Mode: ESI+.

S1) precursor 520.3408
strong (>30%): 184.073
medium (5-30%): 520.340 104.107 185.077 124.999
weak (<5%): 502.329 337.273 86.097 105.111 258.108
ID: Level 3: LPC 18:2 | C26H50NO7P | [M+H]+. Eluted at 6.8 min.
Fragment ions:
  104.107 C5H14NO+
  124.999 C2H6O4P+
  184.073 C5H15NO4P+
  337.273 C21H37O3+
  502.329 C26H49NO6P+ loss of H2O
  520.340 precursor

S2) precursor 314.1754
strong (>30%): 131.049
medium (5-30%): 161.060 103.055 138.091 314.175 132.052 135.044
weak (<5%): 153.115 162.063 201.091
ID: Composition C19H24NO3+; not identified further. Class: Benzodioxoles. Eluted at 6.5 min.
Fragment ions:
  103.055 C8H7+
  131.049 C9H7O+
  135.044 C8H7O2+
  138.091 C8H12NO+
  161.060 C10H9O2+
  314.175 precursor

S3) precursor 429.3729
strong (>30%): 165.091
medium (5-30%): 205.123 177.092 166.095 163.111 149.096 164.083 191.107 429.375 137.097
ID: Composition C29H49O2+; not identified further. Class: Prenol lipids. Eluted at 10.5 min.
Fragment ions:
  149.096 C10H13O+
  163.111 C11H15O+
  164.083 C10H12O2+•
  165.091 C10H13O2+
  177.092 C11H13O2+
  191.107 C12H15O2+
  205.123 C13H17O2+
  429.375 precursor

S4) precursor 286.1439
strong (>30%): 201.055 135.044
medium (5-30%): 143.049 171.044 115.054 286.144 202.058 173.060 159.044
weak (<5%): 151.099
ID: Putatively Piperine (C17H19NO3, [M+H]+): C1CCN(C(=O)C=CC=Cc2ccc3c(c2)OCO3)CC1 Regioisomers cannot be ruled out by MS2. Class: Alkaloids and derivatives. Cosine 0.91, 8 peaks. Eluted at 6.0 min.
Fragment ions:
  115.054 C9H7+
  135.044 C8H7O2+
  143.049 C10H7O+
  159.044 C10H7O2+
  171.044 C11H7O2+
  173.060 C11H9O2+ (piece *C=CC=Cc1ccc2c(c1)OCO2)
  201.055 C12H9O3+ (piece *C(=O)C=CC=Cc1ccc2c(c1)OCO2)
  286.144 precursor

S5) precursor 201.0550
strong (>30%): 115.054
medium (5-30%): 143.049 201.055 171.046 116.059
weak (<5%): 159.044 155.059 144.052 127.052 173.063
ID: Composition C12H9O3+; not identified further. Class: Benzodioxoles. Eluted at 6.1 min.
Candidates, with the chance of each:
  30% Piperic Acid, O=C(O)C=CC=Cc1ccc2c(c1)OCO2 as [M+H-H2O]+
  3% 4-(1,3-benzodioxol-5-ylmethylidene)cyclobut-2-en-1-one, O=C1C=CC1=Cc1ccc2c(c1)OCO2 as [M+H]+
  67% none of these
Fragment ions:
  115.054 C9H7+ loss of C3H2O3
  143.049 C10H7O+ loss of C2H2O2
  201.055 precursor

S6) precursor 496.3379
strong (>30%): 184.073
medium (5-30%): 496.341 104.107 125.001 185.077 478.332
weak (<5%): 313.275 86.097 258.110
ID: Lipid: LPC 16:0 (C24H50NO7P, [M+H]+). Eluted at 7.0 min.
Fragment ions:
  86.097 C5H12N+
  104.107 C5H14NO+
  184.073 C5H15NO4P+
  313.275 C19H37O3+
  496.341 precursor

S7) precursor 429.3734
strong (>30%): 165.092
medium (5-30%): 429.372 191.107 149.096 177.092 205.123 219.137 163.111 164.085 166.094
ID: Composition C29H49O2+; not identified further. Class: Prenol lipids. Eluted at 13.2 min.
Candidates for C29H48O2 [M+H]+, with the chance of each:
  26% Cc1c(C)c2c(c(C)c1O)CCC(C)(C=CCC(C)CCCC(C)CCCC(C)C)O2
  74% none of these
Fragment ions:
  149.096 C10H13O+
  163.111 C11H15O+
  165.092 C10H13O2+
  177.092 C11H13O2+
  191.107 C12H15O2+
  429.372 precursor

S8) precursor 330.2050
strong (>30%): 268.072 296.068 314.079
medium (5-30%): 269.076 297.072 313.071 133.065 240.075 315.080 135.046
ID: No confident match or formula. Eluted at 6.4 min.

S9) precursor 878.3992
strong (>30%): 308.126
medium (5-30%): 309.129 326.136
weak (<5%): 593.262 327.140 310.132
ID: Unassigned. Eluted at 6.0 min.

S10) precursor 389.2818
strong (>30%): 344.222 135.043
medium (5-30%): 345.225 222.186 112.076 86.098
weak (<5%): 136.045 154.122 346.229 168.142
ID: C23H37N2O3+; most likely C23H33NO3 as [M+NH4]+. No structure assigned. Class: Benzodioxoles. Eluted at 7.4 min.
Candidates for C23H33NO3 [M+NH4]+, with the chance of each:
  21% 11-(1,3-benzodioxol-5-yl)-1-piperidin-1-ylundec-10-en-1-one, O=C(CCCCCCCCC=Cc1ccc2c(c1)OCO2)N1CCCCC1 (in silico)
  79% none of these
Fragment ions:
  112.076 C6H10NO+
  135.043 C8H7O2+
  222.186 C14H24NO+
  344.222 C21H30NO3+ loss of C2H7N

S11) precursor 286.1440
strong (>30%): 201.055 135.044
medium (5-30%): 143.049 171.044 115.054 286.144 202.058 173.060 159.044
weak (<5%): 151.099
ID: Level 2: Piperine | C17H19NO3 | [M+H]+ | O=C(C=CC=Cc1ccc2c(c1)OCO2)N1CCCCC1. (Alkaloids and derivatives). Eluted at 6.0 min.
Fragment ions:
  115.054 C9H7+
  135.044 C8H7O2+
  143.049 C10H7O+
  159.044 C10H7O2+
  171.044 C11H7O2+
  173.060 C11H9O2+ (piece *C=CC=Cc1ccc2c(c1)OCO2)
  201.055 C12H9O3+ (piece *C(=O)C=CC=Cc1ccc2c(c1)OCO2)
  286.144 precursor

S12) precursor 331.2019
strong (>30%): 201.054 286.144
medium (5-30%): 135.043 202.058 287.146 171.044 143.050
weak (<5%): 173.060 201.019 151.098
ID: C19H27N2O3+; most likely C19H26N2O3 as [M+H]+. No structure assigned. Class: Benzodioxoles. Eluted at 6.1 min.
Fragment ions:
  135.043 C8H7O2+
  143.050 C10H7O+
  171.044 C11H7O2+
  201.054 C12H9O3+
  286.144 C17H20NO3+ loss of C2H7N

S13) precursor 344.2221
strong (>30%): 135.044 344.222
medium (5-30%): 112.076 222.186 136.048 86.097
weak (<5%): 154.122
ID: [M+H]+ of Piperolein B (C21H29NO3); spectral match. O=C(CCCCCCC=Cc1ccc2c(c1)OCO2)N1CCCCC1. Class: Organoheterocyclic compounds / Benzodioxoles. Co-elutes with S10, which gives this ion as a fragment: possibly formed in the source. Eluted at 7.3 min.
Fragment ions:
  86.097 C5H12N+ (piece *N1CCCCC1)
  112.076 C6H10NO+ (piece *C(=O)N1CCCCC1)
  135.044 C8H7O2+
  222.186 C14H24NO+ (piece *C=CCCCCCCC(=O)N1CCCCC1)
  344.222 precursor

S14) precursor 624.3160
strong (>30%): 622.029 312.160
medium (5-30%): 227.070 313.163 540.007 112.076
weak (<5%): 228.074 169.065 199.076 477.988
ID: Not annotated. Eluted at 6.5 min.

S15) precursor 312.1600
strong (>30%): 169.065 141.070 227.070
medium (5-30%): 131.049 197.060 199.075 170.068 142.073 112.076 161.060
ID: Composition C19H22NO3+; not identified further. Class: Benzodioxoles. Eluted at 6.5 min.
Fragment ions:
  112.076 C6H10NO+
  131.049 C9H7O+
  141.070 C11H9+
  161.060 C10H9O2+
  169.065 C12H9O+
  197.060 C13H9O2+
  199.075 C13H11O2+
  227.070 C14H11O3+ loss of C5H11N

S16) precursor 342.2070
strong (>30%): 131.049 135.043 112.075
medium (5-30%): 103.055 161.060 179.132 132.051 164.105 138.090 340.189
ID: Composition C21H28NO3+; not identified further. Class: Benzodioxoles. Eluted at 7.1 min.
Fragment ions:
  103.055 C8H7+
  112.075 C6H10NO+
  131.049 C9H7O+
  135.043 C8H7O2+
  161.060 C10H9O2+

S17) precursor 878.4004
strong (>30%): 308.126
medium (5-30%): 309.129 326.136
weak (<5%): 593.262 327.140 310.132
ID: No annotation. Eluted at 6.0 min.

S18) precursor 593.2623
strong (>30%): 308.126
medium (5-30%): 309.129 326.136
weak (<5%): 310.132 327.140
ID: Composition C34H38N2NaO6+; not identified further. Eluted at 6.0 min.
Fragment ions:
  308.126 C17H19NNaO3+
  326.136 C17H21NNaO4+

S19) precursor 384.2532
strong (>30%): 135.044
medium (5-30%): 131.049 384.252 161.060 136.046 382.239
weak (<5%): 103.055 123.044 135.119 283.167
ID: Formula C24H33NO3, ion [M+H]+. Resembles guineensine (CC(C)CNC(=O)C=CC=CCCCCCCC=Cc1ccc2c(c1)OCO2) but not peak for peak; possibly an isomer. The spectrum does not place double bonds or branches. Compound class: Benzodioxoles. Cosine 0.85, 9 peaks. Eluted at 8.0 min.
Fragment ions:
  103.055 C8H7+
  123.044 C7H7O2+
  131.049 C9H7O+
  135.044 C8H7O2+
  161.060 C10H9O2+
  384.252 precursor

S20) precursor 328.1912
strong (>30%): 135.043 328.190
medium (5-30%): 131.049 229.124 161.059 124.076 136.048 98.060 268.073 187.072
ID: Composition C20H26NO3+; not identified further. Class: Benzodioxoles. Eluted at 6.8 min.
Fragment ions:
  98.060 C5H8NO+
  124.076 C7H10NO+
  131.049 C9H7O+
  135.043 C8H7O2+
  328.190 precursor

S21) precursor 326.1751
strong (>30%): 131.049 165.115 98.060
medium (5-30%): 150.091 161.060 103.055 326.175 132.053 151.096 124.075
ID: Composition C20H24NO3+; not identified further. Class: Benzodioxoles. Eluted at 6.6 min.
Fragment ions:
  98.060 C5H8NO+
  103.055 C8H7+
  124.075 C7H10NO+
  131.049 C9H7O+
  150.091 C9H12NO+
  161.060 C10H9O2+
  165.115 C10H15NO+•
  326.175 precursor

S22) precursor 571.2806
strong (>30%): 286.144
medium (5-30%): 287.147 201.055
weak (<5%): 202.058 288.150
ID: Composition C34H39N2O6+; not identified further. Class: Benzodioxoles. Eluted at 6.0 min.
Fragment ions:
  201.055 C12H9O3+
  286.144 C17H20NO3+

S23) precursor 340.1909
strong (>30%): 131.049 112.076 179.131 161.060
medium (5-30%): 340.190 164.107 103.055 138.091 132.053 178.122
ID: Composition C21H26NO3+; not identified further. Class: Benzodioxoles. Eluted at 7.0 min.
Fragment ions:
  103.055 C8H7+
  112.076 C6H10NO+
  131.049 C9H7O+
  138.091 C8H12NO+
  161.060 C10H9O2+
  164.107 C10H14NO+
  178.122 C11H16NO+
  179.131 C11H17NO+•
  340.190 precursor

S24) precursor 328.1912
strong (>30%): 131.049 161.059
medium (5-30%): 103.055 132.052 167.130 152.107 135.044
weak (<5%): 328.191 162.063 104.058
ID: Composition C20H26NO3+; not identified further. Class: Benzodioxoles. Eluted at 6.8 min.
Fragment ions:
  103.055 C8H7+
  131.049 C9H7O+
  135.044 C8H7O2+
  152.107 C9H14NO+
  161.059 C10H9O2+
  328.191 precursor

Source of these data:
Source given for the study: food metagenome
MS platform: maXis
Preparation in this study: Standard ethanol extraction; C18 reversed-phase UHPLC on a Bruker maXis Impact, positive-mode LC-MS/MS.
Run details: material: cajun seasoning; extract: ethanol; method: C18 RP-UHPLC, positive mode, maXis Impact
Study: GFOP - Food - Plate10 complex condiments
